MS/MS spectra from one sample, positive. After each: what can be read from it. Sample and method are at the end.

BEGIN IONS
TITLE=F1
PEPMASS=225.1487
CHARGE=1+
208.142 27
207.138 100 C13H19O2+ (H2O lost)
189.128 14 C13H17O+ (2 H2O lost)
165.128 6 C11H17O+ (C2H4O2 lost)
149.096 17 C10H13O+ (C3H8O2 lost)
147.117 5 C11H15+ (C2H6O3 lost)
138.100 6
137.096 26 C9H13O+ (C4H8O2 lost)
135.081 4 C9H11O+ (C4H10O2 lost)
127.076 7 C7H11O2+ (C6H10O lost)
123.081 5 C8H11O+ (C5H10O2 lost)
121.102 4 C9H13+ (C4H8O3 lost)
119.086 5 C9H11+ (C4H10O3 lost)
107.086 4 C8H11+ (C5H10O3 lost)
99.044 21 C5H7O2+ (C8H14O lost)
95.086 5 C7H11+ (C6H10O3 lost)
93.070 4 C7H9+ (C6H12O3 lost)
71.049 17 C4H7O+ (C9H14O2 lost)
END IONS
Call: Composition C13H21O3+; not identified further. (p = 1.00). Retention time: 3.1 min.

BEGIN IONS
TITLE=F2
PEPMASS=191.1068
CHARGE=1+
191.107 84 precursor
173.133 14
173.097 9 C12H13O+ (H2O lost)
163.111 7 C11H15O+ (CO lost)
147.117 19 C11H15+ (CO2 lost)
145.101 87 C11H13+ (CH2O2 lost)
133.102 31 C10H13+ (C2H2O2 lost)
128.020 17
119.086 11 C9H11+ (C3H4O2 lost)
109.065 100 C7H9O+ (C5H6O lost)
105.963 30
105.070 16 C8H9+ (C4H6O2 lost)
93.070 6 C7H9+ (C5H6O2 lost)
83.049 8 C5H7O+ (C7H8O lost)
END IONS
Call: Composition C12H15O2+; not identified further. (p = 1.00). Retention time: 3.3 min.

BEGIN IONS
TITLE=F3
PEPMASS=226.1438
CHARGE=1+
209.118 20 C12H17O3+ (NH3 lost)
192.111 4
191.107 100 C12H15O2+ (H2O + NH3 lost)
169.086 2
163.112 21 C11H15O+ (CH5NO2 lost)
149.096 5 C10H13O+ (C2H7NO2 lost)
147.117 6 C11H15+ (CH5NO3 lost)
145.102 14 C11H13+ (CH7NO3 lost)
127.076 3
123.081 6 C8H11O+ (C4H9NO2 lost)
121.101 4
113.060 2
111.044 4
109.065 13 C7H9O+ (C5H11NO2 lost)
107.086 2
99.044 3
90.977 2
83.049 3
END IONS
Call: Composition C12H20NO3+; not identified further. (p = 1.00). Retention time: 3.3 min.

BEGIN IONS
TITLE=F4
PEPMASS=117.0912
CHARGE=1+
95.049 6
60.053 8
59.073 4
59.050 100 C3H7O+ (C3H6O lost)
58.066 3
57.034 1
END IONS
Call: Composition C6H13O2+; not identified further. (p = 1.00). Retention time: 4.0 min.

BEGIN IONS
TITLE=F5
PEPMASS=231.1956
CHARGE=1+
195.138 3
173.096 2
162.977 1
162.194 1
145.123 14 C8H17O2+ (C5H10O lost)
128.116 2
127.112 33 C8H15O+ (C5H12O2 lost)
110.105 4
109.101 100 C8H13+ (C5H14O3 lost)
97.065 1
95.086 2
82.100 1
70.919 1
69.070 3
67.055 3
57.070 3
END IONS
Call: Likely formula C13H26O3 ([M+H]+, ion C13H27O3+). Class: Fatty Acyls. (p = 0.99). Retention time: 4.2 min.

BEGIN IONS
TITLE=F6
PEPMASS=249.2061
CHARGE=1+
100.915 2
93.936 2
59.050 100 C3H7O+ (C10H22O3 lost)
57.070 14 C4H9+ (C9H20O4 lost)
57.068 3
57.034 3
END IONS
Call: Likely formula C13H28O4 ([M+H]+, ion C13H29O4+). Class: Organooxygen compounds. (p = 0.96). Retention time: 4.3 min.
Structure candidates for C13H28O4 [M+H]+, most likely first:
  11% Tri(propylene glycol) butyl ether, CCCCOCC(C)OCC(C)OCC(C)O
  4% 2-[2-(2-butoxypropoxy)propoxy]propan-1-ol, CCCCOC(C)COC(C)COC(C)CO
  3% 3-[3-(3-butoxypropoxy)propoxy]propan-1-ol, CCCCOCCCOCCCOCCCO
  82% none of these

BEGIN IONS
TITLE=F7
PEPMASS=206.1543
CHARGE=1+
206.154 100 precursor
136.076 8 C8H10NO+ (C5H10 lost)
121.101 1 C9H13+ (C4H7NO lost)
93.070 1 C7H9+ (C6H11NO lost)
91.054 16 C7H7+ (C6H13NO lost)
89.116 1
88.112 19 C5H14N+ (C8H6O lost)
71.086 1 C5H11+ (C8H9NO lost)
62.067 1
60.045 1 C2H6NO+ (C11H14 lost)
57.927 1
END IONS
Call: Likely formula C13H19NO ([M+H]+, ion C13H20NO+). Class: Benzene and substituted derivatives. (p = 0.99). Retention time: 4.4 min.
Structure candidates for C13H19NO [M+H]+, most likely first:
  9% N-pentyl-2-phenylacetamide, CCCCCNC(=O)Cc1ccccc1
  7% N-(2-methylbutyl)-2-phenylacetamide, CCC(C)CNC(=O)Cc1ccccc1
  84% none of these

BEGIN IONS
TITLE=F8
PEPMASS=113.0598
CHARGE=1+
113.060 100 precursor
96.081 4
95.085 3
73.998 2
70.066 3
69.034 50 C4H5O+ (C2H4O lost)
67.054 3 C5H7+ (CH2O2 lost)
58.066 2
END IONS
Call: Composition C6H9O2+; not identified further. (p = 1.00). Retention time: 4.5 min.
Structure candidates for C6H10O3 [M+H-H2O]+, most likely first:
  38% (Hydroxyethyl)methacrylate, C=C(C)C(=O)OCCO
  62% none of these

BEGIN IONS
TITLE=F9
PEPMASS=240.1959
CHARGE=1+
240.197 2 precursor
222.199 2
195.840 1
165.128 2
163.076 2
147.117 1
131.163 3
130.159 100 C8H20N+ (C6H6O2 lost)
128.144 10 C8H18N+ (C6H8O2 lost)
126.107 1
123.117 2
123.081 3
112.048 2
111.044 74 C6H7O2+ (C8H19N lost)
105.034 3
86.017 1
74.097 3
59.050 3
END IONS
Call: Likely formula C14H25NO2 ([M+H]+, ion C14H26NO2+). (p = 0.91). Retention time: 4.6 min.
Structure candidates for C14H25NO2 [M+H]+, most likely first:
  45% [5-[(octylamino)methyl]furan-2-yl]methanol, CCCCCCCCNCc1ccc(CO)o1
  24% [5-[(dibutylamino)methyl]furan-2-yl]methanol, CCCCN(CCCC)Cc1ccc(CO)o1
  4% [5-[[bis(2-methylpropyl)amino]methyl]furan-2-yl]methanol, CC(C)CN(Cc1ccc(CO)o1)CC(C)C
  27% none of these

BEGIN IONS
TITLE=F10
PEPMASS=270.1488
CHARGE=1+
254.248 17
217.159 2
169.092 1
168.089 28
167.086 100 C13H11+ (C4H9NO2 lost)
165.071 1
105.034 2
86.060 2
END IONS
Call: Composition C17H20NO2+; not identified further. (p = 0.94). Retention time: 4.6 min.
Structure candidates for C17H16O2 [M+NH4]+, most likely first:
  18% benzhydryl 2-methylprop-2-enoate, C=C(C)C(=O)OC(c1ccccc1)c1ccccc1
  5% benzhydryl cyclopropanecarboxylate, O=C(OC(c1ccccc1)c1ccccc1)C1CC1
  5% (4-phenylphenyl)methyl 2-methylprop-2-enoate, C=C(C)C(=O)OCc1ccc(-c2ccccc2)cc1
  5% benzhydryl (Z)-but-2-enoate, CC=CC(=O)OC(c1ccccc1)c1ccccc1
  4% (4-phenylphenyl)methyl but-2-enoate, CC=CC(=O)OCc1ccc(-c2ccccc2)cc1
  63% none of these

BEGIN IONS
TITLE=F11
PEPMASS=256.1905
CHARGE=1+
240.167 10
239.164 100 C14H23O3+ (NH3 lost)
239.141 6
221.154 26 C14H21O2+ (H2O + NH3 lost)
179.106 6 C11H15O2+ (C3H11NO lost)
163.076 15
155.107 6 C9H15O2+ (C5H11NO lost)
149.060 6
141.128 5 C9H17O+ (C5H9NO2 lost)
138.100 8
137.097 92 C9H13O+ (C5H13NO2 lost)
123.081 12 C8H11O+ (C6H15NO2 lost)
121.101 13 C9H13+ (C5H13NO3 lost)
109.101 75 C8H13+ (C6H13NO3 lost)
105.033 7 C7H5O+ (C7H21NO2 lost)
95.085 7 C7H11+ (C7H15NO3 lost)
69.070 6 C5H9+ (C9H17NO3 lost)
57.070 91 C4H9+ (C10H17NO3 lost)
END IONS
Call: Composition C14H26NO3+; not identified further. (p = 1.00). Retention time: 4.6 min.

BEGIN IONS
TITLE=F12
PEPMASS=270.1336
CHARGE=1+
235.169 1
217.160 2
193.087 1
168.089 1
167.086 27
164.079 2
163.076 22 C10H11O2+ (C3H9NO3 lost)
109.102 1
106.037 5
105.034 100 C7H5O+ (C6H15NO4 lost)
END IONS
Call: Likely formula C13H16O5 ([M+NH4]+, ion C13H20NO5+). Class: Benzene and substituted derivatives. (p = 0.95). Retention time: 4.6 min.

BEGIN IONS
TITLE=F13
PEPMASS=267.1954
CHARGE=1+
249.185 100 C16H25O2+ (H2O lost)
221.190 63 C15H25O+ (CH2O2 lost)
213.165 10 C16H21+ (3 H2O lost)
203.180 22 C15H23+ (CH2O2 + H2O lost)
163.076 70
151.112 13 C10H15O+ (C6H12O2 lost)
149.133 10 C11H17+ (C5H10O3 lost)
137.097 18 C9H13O+ (C7H14O2 lost)
123.081 12 C8H11O+ (C8H16O2 lost)
121.102 12 C9H13+ (C7H14O3 lost)
109.101 13 C8H13+ (C8H14O3 lost)
107.086 9 C8H11+ (C8H16O3 lost)
105.034 96 C7H5O+ (C9H22O2 lost)
95.086 9 C7H11+ (C9H16O3 lost)
87.044 49 C4H7O2+ (C12H20O lost)
81.070 9 C6H9+ (C10H18O3 lost)
69.070 9 C5H9+ (C11H18O3 lost)
59.050 13 C3H7O+
END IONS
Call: Composition C16H27O3+; not identified further. (p = 1.00). Retention time: 4.8 min.

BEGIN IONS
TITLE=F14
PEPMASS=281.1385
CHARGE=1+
281.136 2 precursor
239.119 3
238.110 1
225.102 2
223.095 2
164.079 5
163.076 100 C10H11O2+ (C5H10O3 lost)
135.117 1
124.085 1
123.118 1
123.081 2
121.101 2
112.084 1
106.037 3
105.034 90 C7H5O+ (C8H16O4 lost)
102.063 1
101.060 48 C5H9O2+ (C10H12O3 lost)
91.055 1
END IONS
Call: Likely formula C15H20O5 ([M+H]+, ion C15H21O5+). (p = 0.97). Retention time: 4.9 min.

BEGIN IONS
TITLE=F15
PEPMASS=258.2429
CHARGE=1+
258.243 7 precursor
241.101 3
179.966 2
90.055 100 C3H8NO2+ (C12H24 lost)
85.101 7 C6H13+ (C9H19NO2 lost)
72.045 16 C3H6NO+ (C12H26O lost)
71.086 11 C5H11+ (C10H21NO2 lost)
61.911 2
57.070 13 C4H9+
END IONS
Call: Likely formula C15H31NO2 ([M+H]+, ion C15H32NO2+). (p = 0.97). Retention time: 5.0 min.

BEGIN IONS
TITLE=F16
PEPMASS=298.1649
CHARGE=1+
263.201 5
245.190 5
164.079 6
163.076 100 C10H11O2+ (C5H13NO3 lost)
149.133 2
149.060 2
137.097 2
135.117 2
123.117 3
123.080 3
121.102 2
109.101 2
107.086 2
106.065 22
105.034 27 C7H5O+ (C8H19NO4 lost)
101.060 45 C5H9O2+ (C10H15NO3 lost)
97.065 2
95.086 3
END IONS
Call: Composition C15H24NO5+; not identified further. Class: Benzene and substituted derivatives. (p = 1.00). Retention time: 5.0 min.

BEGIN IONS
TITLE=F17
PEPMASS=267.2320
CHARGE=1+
191.180 17 C14H23+ (C3H8O2 lost)
175.149 9
163.075 11
135.117 41 C10H15+ (C7H16O2 lost)
133.102 10 C10H13+ (C7H18O2 lost)
127.112 17 C8H15O+ (C9H16O lost)
125.096 9 C8H13O+ (C9H18O lost)
123.117 43 C9H15+ (C8H16O2 lost)
121.101 33 C9H13+ (C8H18O2 lost)
119.086 10 C9H11+ (C8H20O2 lost)
109.101 100 C8H13+ (C9H18O2 lost)
107.086 31 C8H11+ (C9H20O2 lost)
105.034 14
95.086 36 C7H11+ (C10H20O2 lost)
85.065 19 C5H9O+ (C12H22O lost)
83.086 16 C6H11+ (C11H20O2 lost)
81.070 13 C6H9+ (C11H22O2 lost)
69.070 12 C5H9+ (C12H22O2 lost)
END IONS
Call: Likely formula C17H30O2 ([M+H]+, ion C17H31O2+). (p = 0.79). Retention time: 5.0 min.

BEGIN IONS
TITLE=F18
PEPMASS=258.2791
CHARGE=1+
258.279 100 precursor
240.269 5 C16H34N+ (H2O lost)
240.096 2
223.169 3
223.132 2
113.060 3
109.101 3 C8H13+ (C8H23NO lost)
99.080 5 C6H11O+ (C10H25N lost)
98.020 2
95.086 3 C7H11+ (C9H25NO lost)
90.055 3
87.080 2 C5H11O+ (C11H25N lost)
85.101 2 C6H13+ (C10H23NO lost)
81.070 10 C6H9+ (C10H27NO lost)
71.086 2 C5H11+ (C11H25NO lost)
69.070 11 C5H9+ (C11H27NO lost)
62.060 5 C2H8NO+ (C14H28 lost)
57.070 2 C4H9+
END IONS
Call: Composition C16H36NO+; not identified further. (p = 0.98). Retention time: 5.1 min.

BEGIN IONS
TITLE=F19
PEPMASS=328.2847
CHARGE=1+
328.285 100 precursor
268.266 10
255.121 10
197.080 7
163.076 64
160.097 24 C7H14NO3+ (C12H24 lost)
142.087 5 C7H12NO2+ (C12H26O lost)
137.058 6
123.080 5 C8H11O+
123.042 6
107.967 19
105.034 11 C7H5O+
100.076 71 C5H10NO+
99.044 6 C5H7O2+
98.984 11
97.065 5 C6H9O+
89.060 5
88.076 10 C4H10NO+
END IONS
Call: Composition C19H38NO3+; not identified further. (p = 0.95). Retention time: 5.1 min.

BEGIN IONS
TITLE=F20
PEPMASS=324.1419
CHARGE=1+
279.121 4
278.149 7
277.142 48
207.136 4 C11H20NaO2+ (C3H3NO4 lost)
191.107 8 C12H15O2+ (C2H8NNaO4 lost)
177.092 5 C11H13O2+ (C3H10NNaO4 lost)
155.032 100 C5H8NaO4+ (C9H15NO2 lost)
123.117 62 C9H15+
123.042 5 C5H8NaO2+
115.039 14 C5H7O3+
105.871 4
97.065 6 C6H9O+
95.086 6 C7H11+
82.970 4
82.964 4
81.070 13 C6H9+
80.040 4
67.055 4
END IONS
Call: Likely formula C14H23NO6 ([M+Na]+, ion C14H23NNaO6+). Class: Fatty Acyls. (p = 0.95). Retention time: 5.1 min.

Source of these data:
Species: Homo sapiens
Acquired on: Q Exactive
Treatment: no bleaching (control)
Method: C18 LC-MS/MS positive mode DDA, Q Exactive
Material: tooth crown (enamel and dentin)
Project: phase 3 300 human teeth samples
Repository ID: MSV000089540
